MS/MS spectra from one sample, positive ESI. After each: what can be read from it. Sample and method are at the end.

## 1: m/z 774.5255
[60.0817:6][C3H10N+] [71.0738:3] [86.0972:30][C5H12N+] [98.9848:3] [125.0004:21] [184.0739:100] [185.0775:4]
Which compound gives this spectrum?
The ion is C39H78NNaO10P+. Another ion of the same compound would help confirm this. Estimated probability 0.93. It comes off at 3.3 min.

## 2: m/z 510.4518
[57.0344:3] [60.0817:11][C3H10N+] [67.0551:3] [69.0707:3] [81.0707:3] [85.0292:100][C4H5O2+] [104.1077:6][C5H14NO+] [184.0737:3] [338.2780:4] [510.4536:62][precursor]
What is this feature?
The ion is C31H60NO4+. Estimated probability 0.98. It comes off at 3.3 min.

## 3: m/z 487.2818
[57.0708:8][C4H9+] [67.0551:24][C5H7+] [79.0550:22][C6H7+] [81.0706:21][C6H9+] [91.0549:31][C7H7+] [93.0706:27][C7H9+] [95.0862:20][C7H11+] [98.9849:100][H4O4P+] [105.0706:20][C8H9+] [107.0862:10][C8H11+] [117.0705:10][C9H9+] [119.0861:22][C9H11+] [121.1017:13][C9H13+] [127.0160:39][C2H8O4P+] [129.0550:9][C6H9O3+] [131.0859:16][C10H11+] [133.1015:19][C10H13+] [145.1018:9][C11H13+] [155.0106:31][C3H8O5P+] [171.1167:8] [183.0423:38][C5H12O5P+] [185.1338:9][C14H17+] [189.1645:12][C14H21+] [201.0530:18][C5H14O6P+] [203.1795:13] [269.2269:33][C20H29+] [287.2377:37][C20H31O+] [361.2745:57][C23H37O3+]
Best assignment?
Likely formula C25H43O7P ([M+H]+, ion C25H44O7P+). Estimated probability 0.98. It comes off at 3.3 min.
Candidates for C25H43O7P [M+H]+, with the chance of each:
CCCCCC=CCC=CCC=CCC=CCCCC(=O)OCC(O)COP(=O)(O)OCC (in silico) 0.17
CCCCCC=CCC=CCC=CCC=CCCCC(=O)OC(CO)COP(=O)(O)OCC (in silico) 0.04
none of these 0.79

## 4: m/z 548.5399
[56.0503:4][C3H6N+] [67.0549:5][C5H7+] [79.0551:4] [81.0707:4] [82.0659:18][C5H8N+] [93.0705:5][C7H9+] [95.0863:3] [96.0815:5][C6H10N+] [252.2698:8][C17H34N+] [264.2691:100][C18H34N+] [282.2802:11][C18H36NO+] [548.5406:11][precursor]
Identity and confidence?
The ion is C36H70NO2+. Estimated probability 1.00. It comes off at 4.4 min.

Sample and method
Species: Mus musculus
MS platform: Q Exactive Plus
This injection: latitude and longitude as deposited: 35.19 N, 97.44 W; method: C8 reverse phase, positive polarity, ddMS2, Q Exactive Plus; treatment: influenza A virus infection; material: lung tissue; extract: methanol-water then dichloromethane-methanol; health: influenza
Study: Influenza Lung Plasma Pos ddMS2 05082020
